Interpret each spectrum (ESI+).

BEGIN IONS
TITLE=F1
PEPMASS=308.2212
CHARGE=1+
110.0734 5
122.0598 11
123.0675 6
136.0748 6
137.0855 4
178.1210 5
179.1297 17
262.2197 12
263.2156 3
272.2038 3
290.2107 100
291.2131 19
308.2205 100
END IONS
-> C18H30NO3+; most likely C18H29NO3 as [M+H]+. No structure assigned. Likely class: Pyridines and derivatives. Retention time: 4.7 min.
Assigned peaks: m/z 308.2205 C18H30NO3+ precursor; m/z 290.2107 C18H28NO2+; m/z 179.1297 C11H17NO+•; m/z 178.1210 C11H16NO+; m/z 136.0748 C8H10NO+; m/z 122.0598 C7H8NO+

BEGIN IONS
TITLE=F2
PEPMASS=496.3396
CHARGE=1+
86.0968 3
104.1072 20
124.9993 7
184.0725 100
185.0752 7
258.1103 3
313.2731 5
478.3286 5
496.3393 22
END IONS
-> [M+H]+ of LPC 16:0, C24H50NO7P (rule-based lipid annotation). Retention time: 7.0 min.
Assigned peaks: m/z 496.3393 C24H51NO7P+ precursor; m/z 478.3286 C24H49NO6P+; m/z 313.2731 C19H37O3+; m/z 184.0725 C5H15NO4P+; m/z 124.9993 C2H6O4P+; m/z 104.1072 C5H14NO+

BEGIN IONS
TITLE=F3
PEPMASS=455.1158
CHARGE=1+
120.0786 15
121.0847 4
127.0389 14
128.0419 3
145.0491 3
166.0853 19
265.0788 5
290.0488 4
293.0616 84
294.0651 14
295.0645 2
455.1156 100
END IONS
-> C18H24NaO12+; most likely C18H24O12 as [M+Na]+. No structure assigned. Retention time: 0.5 min.
Assigned peaks: m/z 455.1156 C18H24NaO12+ precursor; m/z 293.0616 C12H14NaO7+; m/z 127.0389 C6H7O3+
Ranked candidates for C18H24O12 [M+Na]+: Griselinoside, COC(=O)C1=COC(OC2OC(CO)C(O)C(O)C2O)C2C(C(=O)OC)CC(=O)C12 (23%); Asperulosidic acid, CC(=O)OCC1=CC(O)C2C(C(=O)O)=COC(OC3OC(CO)C(O)C(O)C3O)C12 (8%); none of these (69%)

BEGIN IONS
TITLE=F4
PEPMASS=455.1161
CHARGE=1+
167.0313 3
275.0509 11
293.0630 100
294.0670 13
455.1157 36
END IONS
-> C18H24NaO12+; most likely C18H24O12 as [M+Na]+. No structure assigned. Retention time: 0.7 min.
Assigned peaks: m/z 455.1157 C18H24NaO12+ precursor; m/z 293.0630 C12H14NaO7+; m/z 275.0509 C12H12NaO6+
Ranked candidates for C18H24O12 [M+Na]+: Griselinoside, COC(=O)C1=COC(OC2OC(CO)C(O)C(O)C2O)C2C(C(=O)OC)CC(=O)C12 (29%); Asperulosidic acid, CC(=O)OCC1=CC(O)C2C(C(=O)O)=COC(OC3OC(CO)C(O)C(O)C3O)C12 (10%); none of these (61%)

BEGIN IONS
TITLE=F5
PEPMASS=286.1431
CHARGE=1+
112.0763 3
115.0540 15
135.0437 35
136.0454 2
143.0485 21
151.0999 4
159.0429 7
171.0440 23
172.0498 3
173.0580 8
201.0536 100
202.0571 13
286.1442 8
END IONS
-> Level 2: Piperine | C17H19NO3 | [M+H]+ | O=C(C=CC=Cc1ccc2c(c1)OCO2)N1CCCCC1 No standard was run, so an isomer is possible. (Alkaloids and derivatives). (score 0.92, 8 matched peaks). Retention time: 6.0 min.
Assigned peaks: m/z 286.1442 C17H20NO3+ precursor; m/z 201.0536 C12H9O3+ from *C(=O)C=CC=Cc1ccc2c(c1)OCO2; m/z 171.0440 C11H7O2+; m/z 159.0429 C10H7O2+; m/z 143.0485 C10H7O+; m/z 135.0437 C8H7O2+; m/z 115.0540 C9H7+; m/z 112.0763 C6H10NO+ from *C(=O)N1CCCCC1

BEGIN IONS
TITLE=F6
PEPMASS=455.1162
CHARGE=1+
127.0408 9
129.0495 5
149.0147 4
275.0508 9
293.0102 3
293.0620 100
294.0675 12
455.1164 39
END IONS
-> C18H24NaO12+; most likely C18H24O12 as [M+Na]+. No structure assigned. Retention time: 0.6 min.
Assigned peaks: m/z 455.1164 C18H24NaO12+ precursor; m/z 293.0620 C12H14NaO7+; m/z 275.0508 C12H12NaO6+
Ranked candidates for C18H24O12 [M+Na]+: Griselinoside, COC(=O)C1=COC(OC2OC(CO)C(O)C(O)C2O)C2C(C(=O)OC)CC(=O)C12 (24%); Asperulosidic acid, CC(=O)OCC1=CC(O)C2C(C(=O)O)=COC(OC3OC(CO)C(O)C(O)C3O)C12 (8%); none of these (68%)

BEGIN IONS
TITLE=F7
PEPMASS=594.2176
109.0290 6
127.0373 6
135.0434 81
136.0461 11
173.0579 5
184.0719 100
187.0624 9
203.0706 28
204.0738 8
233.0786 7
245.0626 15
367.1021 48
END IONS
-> No confident match or formula. Retention time: 5.3 min.

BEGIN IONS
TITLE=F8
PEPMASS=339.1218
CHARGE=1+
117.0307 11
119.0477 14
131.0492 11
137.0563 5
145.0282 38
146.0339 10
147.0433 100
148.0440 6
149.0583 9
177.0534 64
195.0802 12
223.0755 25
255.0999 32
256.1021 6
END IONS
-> Demethoxycurcumin, C20H18O5, [M+H]+, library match (level 2). SMILES c1(C=CC(=O)CC(=O)C=Cc2ccc(O)cc2)ccc(O)c(OC)c1. Compound class: Diarylheptanoids. Retention time: 6.1 min.
Assigned peaks: m/z 255.0999 C16H15O3+; m/z 223.0755 C15H11O2+; m/z 195.0802 C14H11O+; m/z 177.0534 C10H9O3+ feruloyl acylium; m/z 149.0583 C9H9O2+; m/z 147.0433 C9H7O2+ coumaroyl acylium; m/z 145.0282 C9H5O2+; m/z 131.0492 C9H7O+

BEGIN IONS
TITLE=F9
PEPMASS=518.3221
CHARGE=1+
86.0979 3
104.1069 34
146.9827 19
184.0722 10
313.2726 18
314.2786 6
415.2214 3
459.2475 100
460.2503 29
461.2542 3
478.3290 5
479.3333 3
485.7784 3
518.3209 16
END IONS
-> Level 3: C24H50NO7P | [M+Na]+ | LPC 16:0 or isomer. Compound class: lysophosphatidylcholine. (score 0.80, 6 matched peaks). Retention time: 7.0 min.
Assigned peaks: m/z 518.3209 C24H50NNaO7P+ precursor; m/z 459.2475 C21H41NaO7P+; m/z 415.2214 C19H37NaO6P+; m/z 313.2726 C19H37O3+; m/z 104.1069 C5H14NO+

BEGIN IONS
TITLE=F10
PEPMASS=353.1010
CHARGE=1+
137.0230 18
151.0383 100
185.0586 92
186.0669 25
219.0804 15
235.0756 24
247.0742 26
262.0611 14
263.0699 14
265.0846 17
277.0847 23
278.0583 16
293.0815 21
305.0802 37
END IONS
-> Ion formula C20H17O6+; adduct and structure open. Retention time: 4.2 min.
Assigned peaks: m/z 305.0802 C19H13O4+; m/z 293.0815 C18H13O4+; m/z 278.0583 C17H10O4+•; m/z 277.0847 C18H13O3+; m/z 265.0846 C17H13O3+; m/z 263.0699 C17H11O3+; m/z 262.0611 C17H10O3+•; m/z 247.0742 C17H11O2+; m/z 235.0756 C16H11O2+; m/z 219.0804 C16H11O+; m/z 186.0669 C12H10O2+•; m/z 185.0586 C12H9O2+; m/z 151.0383 C8H7O3+; m/z 137.0230 C7H5O3+

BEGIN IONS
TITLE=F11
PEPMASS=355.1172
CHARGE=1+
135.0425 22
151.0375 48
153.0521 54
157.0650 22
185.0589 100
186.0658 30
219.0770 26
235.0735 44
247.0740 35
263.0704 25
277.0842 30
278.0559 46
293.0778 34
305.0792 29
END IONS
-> Ion formula C20H19O6+; adduct and structure open. Retention time: 4.5 min.
Assigned peaks: m/z 305.0792 C19H13O4+; m/z 278.0559 C17H10O4+•; m/z 277.0842 C18H13O3+; m/z 263.0704 C17H11O3+; m/z 247.0740 C17H11O2+; m/z 235.0735 C16H11O2+; m/z 186.0658 C12H10O2+•; m/z 185.0589 C12H9O2+; m/z 157.0650 C11H9O+; m/z 151.0375 C8H7O3+

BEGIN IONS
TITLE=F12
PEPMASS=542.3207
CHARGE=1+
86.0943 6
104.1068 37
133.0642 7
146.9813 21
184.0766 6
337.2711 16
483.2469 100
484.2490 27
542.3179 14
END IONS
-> C26H50NNaO7P+; most likely C26H50NO7P as [M+Na]+. No structure assigned. Likely class: Glycerophospholipids. Retention time: 6.8 min.
Assigned peaks: m/z 542.3179 C26H50NNaO7P+ precursor; m/z 483.2469 C23H41NaO7P+; m/z 146.9813 C2H5NaO4P+; m/z 133.0642 C9H9O+; m/z 104.1068 C5H14NO+

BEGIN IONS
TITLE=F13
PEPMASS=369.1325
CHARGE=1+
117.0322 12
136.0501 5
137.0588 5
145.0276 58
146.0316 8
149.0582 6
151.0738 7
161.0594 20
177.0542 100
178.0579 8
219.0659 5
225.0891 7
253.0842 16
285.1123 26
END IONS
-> curcumin, C21H20O6, [M+H]+, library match (level 2). SMILES COc1cc(C=CC(=O)CC(=O)C=Cc2ccc(O)c(OC)c2)ccc1O Alternative with the same formula: COc1cc(C=CC(=O)C=C(O)C=Cc2ccc(O)c(OC)c2)ccc1O. Class: Diarylheptanoids. Retention time: 6.1 min.
Assigned peaks: m/z 285.1123 C17H17O4+; m/z 253.0842 C16H13O3+; m/z 225.0891 C15H13O2+; m/z 219.0659 C12H11O4+; m/z 177.0542 C10H9O3+; m/z 161.0594 C10H9O2+; m/z 149.0582 C9H9O2+; m/z 145.0276 C9H5O2+; m/z 137.0588 C8H9O2+; m/z 117.0322 C8H5O+

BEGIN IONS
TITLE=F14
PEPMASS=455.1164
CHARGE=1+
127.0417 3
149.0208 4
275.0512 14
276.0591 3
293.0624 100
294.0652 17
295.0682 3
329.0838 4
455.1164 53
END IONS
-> C18H24NaO12+; most likely C18H24O12 as [M+Na]+. No structure assigned. Retention time: 0.7 min.
Assigned peaks: m/z 455.1164 C18H24NaO12+ precursor; m/z 293.0624 C12H14NaO7+; m/z 275.0512 C12H12NaO6+
Ranked candidates for C18H24O12 [M+Na]+: Griselinoside, COC(=O)C1=COC(OC2OC(CO)C(O)C(O)C2O)C2C(C(=O)OC)CC(=O)C12 (24%); Asperulosidic acid, CC(=O)OCC1=CC(O)C2C(C(=O)O)=COC(OC3OC(CO)C(O)C(O)C3O)C12 (8%); none of these (68%)

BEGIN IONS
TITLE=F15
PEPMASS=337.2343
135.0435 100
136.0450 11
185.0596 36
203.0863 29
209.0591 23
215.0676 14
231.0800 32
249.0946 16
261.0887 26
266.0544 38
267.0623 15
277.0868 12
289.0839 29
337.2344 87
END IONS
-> Not annotated. Retention time: 6.3 min.

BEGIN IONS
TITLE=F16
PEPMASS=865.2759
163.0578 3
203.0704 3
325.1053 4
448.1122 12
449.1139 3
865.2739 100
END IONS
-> Unknown. Retention time: 4.0 min.

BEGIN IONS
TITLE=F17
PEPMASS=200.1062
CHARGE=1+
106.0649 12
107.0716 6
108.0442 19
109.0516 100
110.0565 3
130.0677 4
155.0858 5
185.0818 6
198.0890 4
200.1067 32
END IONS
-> C13H14NO+; most likely C13H13NO as [M+H]+. No structure assigned. Likely class: Benzene and substituted derivatives. Retention time: 5.6 min.
Assigned peaks: m/z 200.1067 C13H14NO+ precursor; m/z 155.0858 C12H11+; m/z 109.0516 C6H7NO+•; m/z 108.0442 C6H6NO+; m/z 106.0649 C7H8N+

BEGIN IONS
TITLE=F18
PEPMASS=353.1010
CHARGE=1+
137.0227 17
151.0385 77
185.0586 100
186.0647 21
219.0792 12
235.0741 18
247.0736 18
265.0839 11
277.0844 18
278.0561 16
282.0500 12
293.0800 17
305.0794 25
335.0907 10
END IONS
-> Ion formula C20H17O6+; adduct and structure open. Retention time: 4.5 min.
Assigned peaks: m/z 335.0907 C20H15O5+; m/z 305.0794 C19H13O4+; m/z 293.0800 C18H13O4+; m/z 282.0500 C16H10O5+•; m/z 278.0561 C17H10O4+•; m/z 277.0844 C18H13O3+; m/z 265.0839 C17H13O3+; m/z 247.0736 C17H11O2+; m/z 235.0741 C16H11O2+; m/z 219.0792 C16H11O+; m/z 185.0586 C12H9O2+; m/z 151.0385 C8H7O3+; m/z 137.0227 C7H5O3+

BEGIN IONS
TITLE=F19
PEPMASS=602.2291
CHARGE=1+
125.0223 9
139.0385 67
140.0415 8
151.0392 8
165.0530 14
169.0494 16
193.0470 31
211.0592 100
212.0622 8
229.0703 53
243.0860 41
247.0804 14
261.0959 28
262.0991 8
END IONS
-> C23H40NO17+; most likely C23H36O17 as [M+NH4]+. No structure assigned. Retention time: 1.2 min.
Assigned peaks: m/z 261.0959 C11H17O7+; m/z 247.0804 C10H15O7+; m/z 243.0860 C11H15O6+; m/z 229.0703 C10H13O6+; m/z 211.0592 C10H11O5+; m/z 169.0494 C8H9O4+; m/z 151.0392 C8H7O3+; m/z 139.0385 C7H7O3+; m/z 125.0223 C6H5O3+

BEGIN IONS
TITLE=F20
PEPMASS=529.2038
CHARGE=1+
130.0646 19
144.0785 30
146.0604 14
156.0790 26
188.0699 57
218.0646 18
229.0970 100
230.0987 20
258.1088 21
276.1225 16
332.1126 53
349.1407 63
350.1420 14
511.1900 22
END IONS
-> C23H33N2O12+; most likely C23H32N2O12 as [M+H]+. No structure assigned. Retention time: 0.9 min.
Assigned peaks: m/z 511.1900 C23H31N2O11+; m/z 332.1126 C17H18NO6+; m/z 276.1225 C15H18NO4+; m/z 258.1088 C12H18O6+•; m/z 229.0970 C13H13N2O2+; m/z 218.0646 C8H12NO6+; m/z 188.0699 C11H10NO2+; m/z 146.0604 C9H8NO+; m/z 130.0646 C9H8N+

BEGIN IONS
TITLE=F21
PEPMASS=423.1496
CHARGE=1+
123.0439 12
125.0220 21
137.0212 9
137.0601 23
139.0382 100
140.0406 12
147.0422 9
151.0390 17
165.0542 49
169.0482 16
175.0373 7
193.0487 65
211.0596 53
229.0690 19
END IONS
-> [M+H]+, C17H26O12, COC(=O)C1=COC(OC2OC(CO)C(O)C(O)C2O)C2C1C(O)C(O)C2(C)O, lamalbid [level 2] Isomers are not excluded. Class: Lipids and lipid-like molecules / Prenol lipids. Retention time: 1.2 min.
Assigned peaks: m/z 229.0690 C10H13O6+; m/z 211.0596 C10H11O5+; m/z 193.0487 C10H9O4+; m/z 175.0373 C10H7O3+; m/z 169.0482 C8H9O4+; m/z 165.0542 C9H9O3+; m/z 151.0390 C8H7O3+; m/z 139.0382 C7H7O3+; m/z 137.0601 C8H9O2+; m/z 125.0220 C6H5O3+; m/z 123.0439 C7H7O2+

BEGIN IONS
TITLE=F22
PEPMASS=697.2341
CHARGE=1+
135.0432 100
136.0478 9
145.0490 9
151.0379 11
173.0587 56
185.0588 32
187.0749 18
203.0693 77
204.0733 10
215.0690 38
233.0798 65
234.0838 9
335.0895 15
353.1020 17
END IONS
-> Ion formula C32H41O17+; adduct and structure open. Retention time: 4.5 min.
Assigned peaks: m/z 353.1020 C20H17O6+; m/z 335.0895 C20H15O5+; m/z 233.0798 C13H13O4+; m/z 215.0690 C13H11O3+; m/z 203.0693 C12H11O3+; m/z 187.0749 C12H11O2+; m/z 185.0588 C12H9O2+; m/z 173.0587 C11H9O2+; m/z 151.0379 C8H7O3+; m/z 145.0490 C6H9O4+; m/z 135.0432 C8H7O2+

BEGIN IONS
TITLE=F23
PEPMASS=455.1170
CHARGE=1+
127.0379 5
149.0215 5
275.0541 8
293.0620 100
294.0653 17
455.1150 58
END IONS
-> C18H24NaO12+; most likely C18H24O12 as [M+Na]+. No structure assigned. Retention time: 0.6 min.
Assigned peaks: m/z 455.1150 C18H24NaO12+ precursor; m/z 293.0620 C12H14NaO7+; m/z 149.0215 C6H6NaO3+; m/z 127.0379 C6H7O3+
Ranked candidates for C18H24O12 [M+Na]+: Griselinoside, COC(=O)C1=COC(OC2OC(CO)C(O)C(O)C2O)C2C(C(=O)OC)CC(=O)C12 (24%); Asperulosidic acid, CC(=O)OCC1=CC(O)C2C(C(=O)O)=COC(OC3OC(CO)C(O)C(O)C3O)C12 (8%); none of these (68%)

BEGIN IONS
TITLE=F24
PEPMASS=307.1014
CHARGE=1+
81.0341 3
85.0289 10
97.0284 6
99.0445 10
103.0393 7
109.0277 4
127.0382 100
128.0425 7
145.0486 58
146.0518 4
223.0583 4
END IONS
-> Ion formula C12H19O9+; adduct and structure open. Retention time: 0.4 min.
Assigned peaks: m/z 223.0583 C11H11O5+; m/z 145.0486 C6H9O4+; m/z 127.0382 C6H7O3+; m/z 103.0393 C4H7O3+; m/z 99.0445 C5H7O2+; m/z 97.0284 C5H5O2+; m/z 85.0289 C4H5O2+

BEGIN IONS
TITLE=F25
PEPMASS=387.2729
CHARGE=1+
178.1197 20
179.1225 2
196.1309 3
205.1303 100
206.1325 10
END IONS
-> Ion formula C20H36N4NaO2+; adduct and structure open. Retention time: 4.1 min.
Assigned peaks: m/z 205.1303 C10H18N2NaO+; m/z 178.1197 C9H17NNaO+

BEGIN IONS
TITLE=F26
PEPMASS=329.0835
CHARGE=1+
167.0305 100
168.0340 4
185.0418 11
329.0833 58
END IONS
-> C12H18NaO9+; most likely C12H18O9 as [M+Na]+. No structure assigned. Retention time: 0.4 min.
Assigned peaks: m/z 329.0833 C12H18NaO9+ precursor; m/z 185.0418 C6H10NaO5+; m/z 167.0305 C6H8NaO4+
Ranked candidates for C12H18O9 [M+Na]+: CC1OC(CO)=C(OC2OC(CO)C(O)C(O)C2O)C1=O (6%); Penicitriketo, CC(=O)C1(O)C=C(OC2OC(CO)C(O)C(O)C2O)CO1 (4%); CC1=C(OC2OC(CO)C(O)C(O)C2O)C(=O)C(O)CO1 (in silico) (3%); none of these (87%)

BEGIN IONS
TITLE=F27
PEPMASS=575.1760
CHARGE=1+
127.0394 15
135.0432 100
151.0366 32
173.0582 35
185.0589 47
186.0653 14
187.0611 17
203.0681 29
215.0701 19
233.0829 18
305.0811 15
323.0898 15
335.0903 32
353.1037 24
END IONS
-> C28H31O13+; most likely C28H30O13 as [M+H]+. No structure assigned. Likely class: Lignan glycosides. Retention time: 5.0 min.
Assigned peaks: m/z 335.0903 C20H15O5+; m/z 323.0898 C19H15O5+; m/z 305.0811 C19H13O4+; m/z 215.0701 C13H11O3+; m/z 185.0589 C12H9O2+; m/z 173.0582 C11H9O2+; m/z 135.0432 C8H7O2+; m/z 127.0394 C6H7O3+
Ranked candidates for C28H30O13 [M+H]+: CC(=O)OCC1OC(Oc2cc3c(cc2C2OCC4C(c5ccc6c(c5)OCO6)OCC24)OCO3)C(O)C(O)C1O (in silico) (19%); none of these (81%)

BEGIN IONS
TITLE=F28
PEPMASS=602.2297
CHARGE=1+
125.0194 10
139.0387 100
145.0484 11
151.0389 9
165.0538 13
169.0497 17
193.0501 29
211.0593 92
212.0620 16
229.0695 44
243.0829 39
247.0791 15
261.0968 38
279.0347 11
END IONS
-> C23H40NO17+; most likely C23H36O17 as [M+NH4]+. No structure assigned. Retention time: 1.3 min.
Assigned peaks: m/z 279.0347 C9H11O10+; m/z 261.0968 C11H17O7+; m/z 247.0791 C10H15O7+; m/z 229.0695 C10H13O6+; m/z 211.0593 C10H11O5+; m/z 193.0501 C10H9O4+; m/z 169.0497 C8H9O4+; m/z 165.0538 C9H9O3+; m/z 151.0389 C8H7O3+; m/z 145.0484 C6H9O4+; m/z 139.0387 C7H7O3+

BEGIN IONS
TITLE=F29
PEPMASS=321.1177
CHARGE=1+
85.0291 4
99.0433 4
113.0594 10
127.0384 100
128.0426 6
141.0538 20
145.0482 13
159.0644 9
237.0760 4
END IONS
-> Ion formula probably C13H21O9+. Retention time: 1.0 min.
Assigned peaks: m/z 159.0644 C7H11O4+; m/z 145.0482 C6H9O4+; m/z 141.0538 C7H9O3+; m/z 127.0384 C6H7O3+; m/z 113.0594 C6H9O2+; m/z 85.0291 C4H5O2+

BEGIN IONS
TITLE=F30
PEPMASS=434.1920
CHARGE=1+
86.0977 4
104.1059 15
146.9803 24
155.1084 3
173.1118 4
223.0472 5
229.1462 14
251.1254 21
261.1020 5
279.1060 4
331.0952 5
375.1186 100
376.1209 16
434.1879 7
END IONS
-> C17H34NNaO8P+; most likely C17H34NO8P as [M+Na]+. No structure assigned. Likely class: Glycerophospholipids. Retention time: 3.6 min.
Assigned peaks: m/z 434.1879 C17H34NNaO8P+ precursor; m/z 375.1186 C14H25NaO8P+; m/z 229.1462 C15H19NO+•; m/z 146.9803 C2H5NaO4P+; m/z 104.1059 C5H14NO+

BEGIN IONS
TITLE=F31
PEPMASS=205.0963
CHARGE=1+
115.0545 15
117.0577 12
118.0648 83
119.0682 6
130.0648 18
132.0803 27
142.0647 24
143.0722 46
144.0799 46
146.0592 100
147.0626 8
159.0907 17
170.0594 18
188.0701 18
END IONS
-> Level 2: Tryptophan | C11H12N2O2 | [M+H]+ | NC(Cc1c[nH]c2ccccc12)C(=O)O. Compound class: Indoles and derivatives. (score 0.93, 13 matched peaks). Retention time: 0.9 min.
Assigned peaks: m/z 188.0701 C11H10NO2+; m/z 170.0594 C11H8NO+; m/z 159.0907 C10H11N2+ tryptophan immonium; m/z 146.0592 C9H8NO+; m/z 144.0799 C10H10N+; m/z 143.0722 C10H9N+•; m/z 142.0647 C10H8N+; m/z 132.0803 C9H10N+ from *Cc1c[nH]c2ccccc12; m/z 130.0648 C9H8N+ indolylmethyl (quinolinium); m/z 118.0648 C8H8N+ from *c1c[nH]c2ccccc12; m/z 117.0577 C8H7N+•; m/z 115.0545 C9H7+

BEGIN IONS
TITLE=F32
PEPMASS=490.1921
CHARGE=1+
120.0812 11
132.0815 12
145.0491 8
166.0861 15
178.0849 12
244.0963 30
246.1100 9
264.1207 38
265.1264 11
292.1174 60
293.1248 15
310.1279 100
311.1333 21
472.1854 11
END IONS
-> C21H32NO12+; most likely C21H31NO12 as [M+H]+. No structure assigned. Likely class: Carboxylic acids and derivatives. Retention time: 0.6 min.
Assigned peaks: m/z 310.1279 C15H20NO6+; m/z 293.1248 C15H19NO5+•; m/z 292.1174 C15H18NO5+; m/z 264.1207 C14H18NO4+; m/z 244.0963 C14H14NO3+; m/z 178.0849 C10H12NO2+; m/z 166.0861 C9H12NO2+; m/z 145.0491 C6H9O4+; m/z 120.0812 C8H10N+
Ranked candidates for C21H31NO12 [M+H]+: O=C(O)C(Cc1ccccc1)NCC1(O)OCC(O)C(OC2OC(CO)C(O)C(O)C2O)C1O (24%); O=C(O)C(Cc1ccccc1)NCC1(O)OC(CO)C(OC2OC(CO)C(O)C(O)C2O)C1O (in silico) (6%); none of these (70%)

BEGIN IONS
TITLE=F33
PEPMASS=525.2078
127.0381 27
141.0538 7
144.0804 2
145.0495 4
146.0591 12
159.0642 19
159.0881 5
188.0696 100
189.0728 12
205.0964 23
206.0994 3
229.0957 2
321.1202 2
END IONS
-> No confident match or formula. Retention time: 1.0 min.

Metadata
Source given for the study: food metagenome
Mass spectrometer: maXis
Preparation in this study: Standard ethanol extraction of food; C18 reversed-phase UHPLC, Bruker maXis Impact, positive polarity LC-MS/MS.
Study design: Untargeted metabolomics of a plate of diverse complex foods from the Global FoodOmics project, extracted with ethanol. The runs cover many different foods with no controlled comparison, plus solvent blanks and a standard mix.
Sample metadata: extract: ethanol; material: Guacamole; method: C18 RP-UHPLC, maXis Impact, positive LC-MS/MS
Dataset: GFOP - Food - Plate13 complex
Keywords: Global FoodOmics, GFOP, food, complex foods, metabolome, microbiome
